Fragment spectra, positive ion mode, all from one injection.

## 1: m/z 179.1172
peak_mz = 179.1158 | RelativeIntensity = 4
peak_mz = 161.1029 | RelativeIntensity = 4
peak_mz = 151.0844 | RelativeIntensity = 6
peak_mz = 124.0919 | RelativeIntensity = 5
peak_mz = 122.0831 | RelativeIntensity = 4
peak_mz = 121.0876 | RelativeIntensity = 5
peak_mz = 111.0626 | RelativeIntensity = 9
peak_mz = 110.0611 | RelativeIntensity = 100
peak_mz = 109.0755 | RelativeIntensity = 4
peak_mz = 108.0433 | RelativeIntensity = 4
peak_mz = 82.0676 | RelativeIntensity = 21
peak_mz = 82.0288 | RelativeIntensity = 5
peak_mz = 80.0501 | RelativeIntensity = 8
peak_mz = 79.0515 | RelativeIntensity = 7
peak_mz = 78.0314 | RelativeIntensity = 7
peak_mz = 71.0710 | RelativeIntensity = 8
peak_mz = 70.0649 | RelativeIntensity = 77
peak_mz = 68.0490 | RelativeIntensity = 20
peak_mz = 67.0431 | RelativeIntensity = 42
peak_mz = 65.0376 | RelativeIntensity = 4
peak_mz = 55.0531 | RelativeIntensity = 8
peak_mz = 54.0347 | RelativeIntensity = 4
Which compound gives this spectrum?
Ion formula C10H15N2O+; adduct and structure open. (p = 0.99). RT 0.8 min.

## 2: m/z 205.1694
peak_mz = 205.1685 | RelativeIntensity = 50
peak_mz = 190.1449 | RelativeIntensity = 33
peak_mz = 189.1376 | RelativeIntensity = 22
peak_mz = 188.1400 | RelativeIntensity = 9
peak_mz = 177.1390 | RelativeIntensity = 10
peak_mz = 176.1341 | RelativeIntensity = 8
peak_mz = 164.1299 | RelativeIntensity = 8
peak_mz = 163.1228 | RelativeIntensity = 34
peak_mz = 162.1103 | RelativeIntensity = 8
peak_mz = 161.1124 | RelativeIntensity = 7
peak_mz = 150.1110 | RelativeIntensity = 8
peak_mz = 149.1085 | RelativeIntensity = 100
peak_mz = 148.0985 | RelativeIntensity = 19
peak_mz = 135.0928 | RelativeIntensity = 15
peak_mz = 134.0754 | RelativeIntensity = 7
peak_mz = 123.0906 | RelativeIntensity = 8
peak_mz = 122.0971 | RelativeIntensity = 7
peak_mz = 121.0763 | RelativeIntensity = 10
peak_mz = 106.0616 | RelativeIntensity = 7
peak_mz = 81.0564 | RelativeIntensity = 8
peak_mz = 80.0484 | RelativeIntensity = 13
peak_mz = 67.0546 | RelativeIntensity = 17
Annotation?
Ion C13H21N2+, likely [M+H]+ of C13H20N2; structure open. (p = 0.89). RT 1.2 min.

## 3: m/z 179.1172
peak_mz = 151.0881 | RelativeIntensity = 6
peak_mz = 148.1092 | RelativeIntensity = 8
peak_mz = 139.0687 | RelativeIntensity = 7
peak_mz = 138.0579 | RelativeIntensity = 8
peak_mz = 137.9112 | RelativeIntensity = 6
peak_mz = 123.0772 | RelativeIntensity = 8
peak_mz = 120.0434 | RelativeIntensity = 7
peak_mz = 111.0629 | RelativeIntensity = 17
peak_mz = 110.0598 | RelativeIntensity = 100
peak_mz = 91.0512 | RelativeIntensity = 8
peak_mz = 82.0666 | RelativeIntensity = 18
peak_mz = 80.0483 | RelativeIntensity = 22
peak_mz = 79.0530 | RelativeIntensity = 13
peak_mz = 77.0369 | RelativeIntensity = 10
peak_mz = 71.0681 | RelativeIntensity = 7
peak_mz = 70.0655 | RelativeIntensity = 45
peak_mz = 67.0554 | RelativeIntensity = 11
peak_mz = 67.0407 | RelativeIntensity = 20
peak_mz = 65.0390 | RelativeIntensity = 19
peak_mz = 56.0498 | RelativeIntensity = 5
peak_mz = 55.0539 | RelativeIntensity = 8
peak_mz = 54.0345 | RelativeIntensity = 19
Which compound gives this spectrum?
Ion formula C10H15N2O+; adduct and structure open. (p = 0.99). RT 1.6 min.

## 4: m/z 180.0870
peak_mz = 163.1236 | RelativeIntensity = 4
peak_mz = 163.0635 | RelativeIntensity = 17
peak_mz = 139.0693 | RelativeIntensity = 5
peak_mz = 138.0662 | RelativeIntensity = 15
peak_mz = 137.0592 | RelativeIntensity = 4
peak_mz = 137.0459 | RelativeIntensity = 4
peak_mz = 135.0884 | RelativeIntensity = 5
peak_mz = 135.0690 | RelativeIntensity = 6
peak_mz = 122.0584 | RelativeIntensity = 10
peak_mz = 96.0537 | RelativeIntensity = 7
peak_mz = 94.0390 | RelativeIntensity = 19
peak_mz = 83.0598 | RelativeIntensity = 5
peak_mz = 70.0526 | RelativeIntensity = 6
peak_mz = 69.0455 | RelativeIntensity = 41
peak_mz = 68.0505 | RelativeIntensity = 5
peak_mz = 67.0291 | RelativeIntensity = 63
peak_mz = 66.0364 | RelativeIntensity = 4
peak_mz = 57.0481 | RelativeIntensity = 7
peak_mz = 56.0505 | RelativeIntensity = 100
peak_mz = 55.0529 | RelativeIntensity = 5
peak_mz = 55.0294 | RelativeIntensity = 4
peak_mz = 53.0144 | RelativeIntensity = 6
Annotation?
Ion formula C7H10N5O+; adduct and structure open. Likely class: Imidazopyrimidines. (p = 1.00). RT 0.3 min.
Structure candidates for C7H10N5O [M+H]+, most likely first: 2-amino-8,9-dimethyl-1,7-dihydropurin-9-ium-6-one, Cc1[nH]c2c(=O)[nH]c(N)nc2[n+]1C: 0.33; other: 0.67

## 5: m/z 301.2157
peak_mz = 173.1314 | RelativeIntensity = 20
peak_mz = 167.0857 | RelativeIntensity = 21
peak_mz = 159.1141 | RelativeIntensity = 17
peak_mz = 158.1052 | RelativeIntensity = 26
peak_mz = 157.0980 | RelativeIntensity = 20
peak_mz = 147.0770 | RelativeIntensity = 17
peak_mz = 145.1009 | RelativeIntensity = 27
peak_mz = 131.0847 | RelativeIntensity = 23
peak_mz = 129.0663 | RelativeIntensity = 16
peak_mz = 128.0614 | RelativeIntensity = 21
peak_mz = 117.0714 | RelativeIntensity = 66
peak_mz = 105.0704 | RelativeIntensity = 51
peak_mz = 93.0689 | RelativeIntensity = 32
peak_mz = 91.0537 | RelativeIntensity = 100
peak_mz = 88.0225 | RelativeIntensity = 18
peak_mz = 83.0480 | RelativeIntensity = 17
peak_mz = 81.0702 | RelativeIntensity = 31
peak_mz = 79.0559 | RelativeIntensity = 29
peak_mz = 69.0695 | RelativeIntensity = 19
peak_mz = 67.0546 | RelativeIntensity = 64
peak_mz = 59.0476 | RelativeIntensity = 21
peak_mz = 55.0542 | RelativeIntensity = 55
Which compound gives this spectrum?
Ion formula C20H29O2+; adduct and structure open. (p = 0.97). RT 3.1 min.

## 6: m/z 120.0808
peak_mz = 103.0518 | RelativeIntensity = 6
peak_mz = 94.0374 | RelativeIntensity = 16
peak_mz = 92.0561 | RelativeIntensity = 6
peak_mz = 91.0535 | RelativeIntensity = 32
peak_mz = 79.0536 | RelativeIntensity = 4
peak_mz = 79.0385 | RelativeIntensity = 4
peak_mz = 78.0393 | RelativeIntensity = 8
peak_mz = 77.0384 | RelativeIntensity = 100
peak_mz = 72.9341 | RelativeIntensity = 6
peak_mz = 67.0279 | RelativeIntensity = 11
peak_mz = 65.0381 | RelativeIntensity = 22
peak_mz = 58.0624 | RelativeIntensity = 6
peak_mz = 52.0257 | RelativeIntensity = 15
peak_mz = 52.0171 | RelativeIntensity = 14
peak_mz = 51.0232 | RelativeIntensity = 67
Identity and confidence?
Ion formula C8H10N+; adduct and structure open. Likely class: Benzene and substituted derivatives. (p = 1.00). RT 2.5 min.

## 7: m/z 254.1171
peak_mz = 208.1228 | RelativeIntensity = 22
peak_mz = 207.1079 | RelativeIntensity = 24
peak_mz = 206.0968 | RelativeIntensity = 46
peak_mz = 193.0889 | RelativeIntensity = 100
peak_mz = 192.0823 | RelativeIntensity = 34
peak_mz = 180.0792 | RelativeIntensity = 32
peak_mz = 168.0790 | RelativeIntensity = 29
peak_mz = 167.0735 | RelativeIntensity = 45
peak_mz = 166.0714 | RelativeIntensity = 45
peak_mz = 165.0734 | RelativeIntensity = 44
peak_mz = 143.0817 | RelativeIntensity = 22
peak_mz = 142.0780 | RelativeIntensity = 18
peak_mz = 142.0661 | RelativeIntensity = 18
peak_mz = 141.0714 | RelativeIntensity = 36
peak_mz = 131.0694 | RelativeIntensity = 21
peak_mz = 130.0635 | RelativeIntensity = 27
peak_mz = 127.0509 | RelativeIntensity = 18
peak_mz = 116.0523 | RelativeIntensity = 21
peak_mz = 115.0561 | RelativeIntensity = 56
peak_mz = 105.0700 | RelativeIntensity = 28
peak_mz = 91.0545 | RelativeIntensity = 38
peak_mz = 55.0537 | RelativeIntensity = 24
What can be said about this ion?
Ion C16H16NO2+, likely [M+H]+ of C16H15NO2; structure open. (p = 0.92). RT 0.9 min.

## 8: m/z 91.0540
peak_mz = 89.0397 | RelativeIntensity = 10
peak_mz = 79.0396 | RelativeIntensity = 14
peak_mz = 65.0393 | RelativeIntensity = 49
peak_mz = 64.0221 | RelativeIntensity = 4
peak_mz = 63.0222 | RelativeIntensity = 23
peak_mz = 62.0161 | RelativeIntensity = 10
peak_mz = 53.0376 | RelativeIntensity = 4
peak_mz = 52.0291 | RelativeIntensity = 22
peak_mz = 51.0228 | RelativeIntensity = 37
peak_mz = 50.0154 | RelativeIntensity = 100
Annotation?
Ion formula C7H7+; adduct and structure open. (p = 0.90). RT 1.1 min.

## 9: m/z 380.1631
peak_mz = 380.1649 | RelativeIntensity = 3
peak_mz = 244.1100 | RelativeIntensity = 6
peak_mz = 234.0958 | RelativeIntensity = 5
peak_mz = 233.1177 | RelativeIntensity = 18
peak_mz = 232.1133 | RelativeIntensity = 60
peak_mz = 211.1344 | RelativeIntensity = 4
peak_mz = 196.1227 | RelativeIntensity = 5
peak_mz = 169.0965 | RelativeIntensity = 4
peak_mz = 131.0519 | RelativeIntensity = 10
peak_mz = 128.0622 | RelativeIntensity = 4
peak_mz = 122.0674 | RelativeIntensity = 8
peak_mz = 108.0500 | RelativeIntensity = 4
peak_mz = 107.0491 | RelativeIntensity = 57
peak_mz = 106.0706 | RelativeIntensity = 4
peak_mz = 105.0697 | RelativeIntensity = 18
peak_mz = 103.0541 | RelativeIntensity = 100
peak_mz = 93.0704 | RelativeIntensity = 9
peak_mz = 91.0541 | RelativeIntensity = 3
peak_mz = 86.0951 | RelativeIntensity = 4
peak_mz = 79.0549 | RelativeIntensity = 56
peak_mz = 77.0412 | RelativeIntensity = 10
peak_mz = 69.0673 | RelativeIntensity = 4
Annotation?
Ion formula C26H22NO2+; adduct and structure open. (p = 0.95). RT 2.5 min.
Structure candidates for C26H22NO2 [M]+, most likely first: O=C(O)C(Cc1ccccc1)[n+]1cc(-c2ccccc2)cc(-c2ccccc2)c1 (in silico): 0.07; O=C(O)C(Cc1ccccc1)[n+]1c(-c2ccccc2)cccc1-c1ccccc1 (in silico): 0.05; other: 0.88

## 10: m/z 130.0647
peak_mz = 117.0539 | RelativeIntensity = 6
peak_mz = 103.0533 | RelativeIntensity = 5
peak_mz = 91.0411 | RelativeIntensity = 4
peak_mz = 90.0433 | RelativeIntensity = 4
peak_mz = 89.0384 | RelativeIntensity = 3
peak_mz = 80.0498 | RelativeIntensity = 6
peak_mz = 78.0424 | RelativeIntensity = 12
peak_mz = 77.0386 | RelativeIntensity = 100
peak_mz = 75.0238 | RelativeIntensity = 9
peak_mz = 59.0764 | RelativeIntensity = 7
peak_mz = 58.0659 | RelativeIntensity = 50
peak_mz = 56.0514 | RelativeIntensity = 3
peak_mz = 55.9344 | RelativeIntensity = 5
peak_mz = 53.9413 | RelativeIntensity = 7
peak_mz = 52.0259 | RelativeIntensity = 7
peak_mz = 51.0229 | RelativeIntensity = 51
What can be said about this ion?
Ion formula C9H8N+; adduct and structure open. (p = 1.00). RT 1.2 min.

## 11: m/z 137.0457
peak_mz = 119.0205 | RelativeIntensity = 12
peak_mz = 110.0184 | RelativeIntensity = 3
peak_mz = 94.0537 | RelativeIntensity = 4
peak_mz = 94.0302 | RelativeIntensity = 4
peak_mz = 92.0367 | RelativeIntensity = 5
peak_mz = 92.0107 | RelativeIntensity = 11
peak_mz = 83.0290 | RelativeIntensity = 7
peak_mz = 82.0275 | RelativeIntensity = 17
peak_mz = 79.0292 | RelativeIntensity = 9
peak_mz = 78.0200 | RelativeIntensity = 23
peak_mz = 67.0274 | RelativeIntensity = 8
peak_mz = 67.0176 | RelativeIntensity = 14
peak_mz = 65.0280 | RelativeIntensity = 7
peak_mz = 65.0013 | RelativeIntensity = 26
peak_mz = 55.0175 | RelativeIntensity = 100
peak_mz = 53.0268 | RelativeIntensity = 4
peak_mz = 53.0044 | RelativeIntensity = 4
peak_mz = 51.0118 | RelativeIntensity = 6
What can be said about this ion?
Ion C5H5N4O+, likely [M+H]+ of C5H4N4O; structure open. (p = 0.95). RT 0.4 min.

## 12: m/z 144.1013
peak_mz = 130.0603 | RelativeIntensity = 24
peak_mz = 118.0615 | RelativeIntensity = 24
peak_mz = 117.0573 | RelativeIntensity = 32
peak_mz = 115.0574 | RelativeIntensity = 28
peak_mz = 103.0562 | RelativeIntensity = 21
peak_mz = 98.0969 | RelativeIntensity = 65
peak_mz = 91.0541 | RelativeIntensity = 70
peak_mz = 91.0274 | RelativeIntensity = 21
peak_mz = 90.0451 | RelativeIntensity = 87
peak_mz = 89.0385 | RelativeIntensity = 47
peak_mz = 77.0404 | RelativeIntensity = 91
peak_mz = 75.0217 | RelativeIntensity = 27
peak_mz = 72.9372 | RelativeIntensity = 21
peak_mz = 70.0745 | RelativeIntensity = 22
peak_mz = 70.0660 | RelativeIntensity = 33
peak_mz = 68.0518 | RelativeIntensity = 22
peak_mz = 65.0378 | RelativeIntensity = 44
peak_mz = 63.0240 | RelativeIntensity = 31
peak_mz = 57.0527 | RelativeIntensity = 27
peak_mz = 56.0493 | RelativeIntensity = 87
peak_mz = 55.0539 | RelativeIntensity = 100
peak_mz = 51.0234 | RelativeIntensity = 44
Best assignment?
Ion formula C7H14NO2+; adduct and structure open. (p = 0.96). RT 1.3 min.

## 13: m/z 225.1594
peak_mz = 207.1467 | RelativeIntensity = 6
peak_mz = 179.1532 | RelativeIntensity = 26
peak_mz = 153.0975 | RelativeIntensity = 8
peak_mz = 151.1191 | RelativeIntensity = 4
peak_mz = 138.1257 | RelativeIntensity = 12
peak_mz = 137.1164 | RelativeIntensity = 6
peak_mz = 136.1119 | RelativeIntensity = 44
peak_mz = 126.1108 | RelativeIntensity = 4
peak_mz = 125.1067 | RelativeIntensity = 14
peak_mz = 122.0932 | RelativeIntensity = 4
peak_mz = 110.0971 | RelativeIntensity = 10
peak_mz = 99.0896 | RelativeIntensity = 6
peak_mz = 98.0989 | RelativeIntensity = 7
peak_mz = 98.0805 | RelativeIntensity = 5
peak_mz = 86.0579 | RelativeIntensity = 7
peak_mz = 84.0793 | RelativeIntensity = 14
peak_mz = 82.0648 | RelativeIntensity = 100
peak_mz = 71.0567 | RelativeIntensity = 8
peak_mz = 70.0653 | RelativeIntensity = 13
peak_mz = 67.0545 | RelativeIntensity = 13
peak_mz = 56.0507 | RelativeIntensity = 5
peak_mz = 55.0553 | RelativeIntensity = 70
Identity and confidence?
Tentative composition C12H21N2O2+. (p = 0.86). RT 0.6 min.

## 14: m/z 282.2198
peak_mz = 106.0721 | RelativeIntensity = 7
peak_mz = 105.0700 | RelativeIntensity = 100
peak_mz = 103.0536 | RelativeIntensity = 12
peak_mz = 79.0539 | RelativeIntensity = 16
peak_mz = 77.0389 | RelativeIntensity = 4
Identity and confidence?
Ion formula C20H28N+; adduct and structure open. (p = 0.99). RT 2.5 min.

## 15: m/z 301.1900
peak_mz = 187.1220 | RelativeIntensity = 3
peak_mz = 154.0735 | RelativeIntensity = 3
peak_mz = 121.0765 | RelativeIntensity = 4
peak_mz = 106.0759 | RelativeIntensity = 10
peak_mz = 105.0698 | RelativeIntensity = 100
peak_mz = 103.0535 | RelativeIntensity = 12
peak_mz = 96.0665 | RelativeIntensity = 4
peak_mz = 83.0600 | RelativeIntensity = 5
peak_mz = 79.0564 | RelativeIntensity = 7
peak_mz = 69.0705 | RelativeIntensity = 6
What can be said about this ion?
Ion formula C18H25N2O2+; adduct and structure open. (p = 0.99). RT 1.8 min.

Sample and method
Study organism: Marine sponges, algae and tunicates
Study design: The study prioritised one sponge extract containing a new alkaloid family.
This injection: material: marine sponge n-BuOH extract; method: UPLC-QTOF MS/MS, Agilent 6545; extract: n-BuOH partition of EtOH extract
Project: Marine Specimens Lab
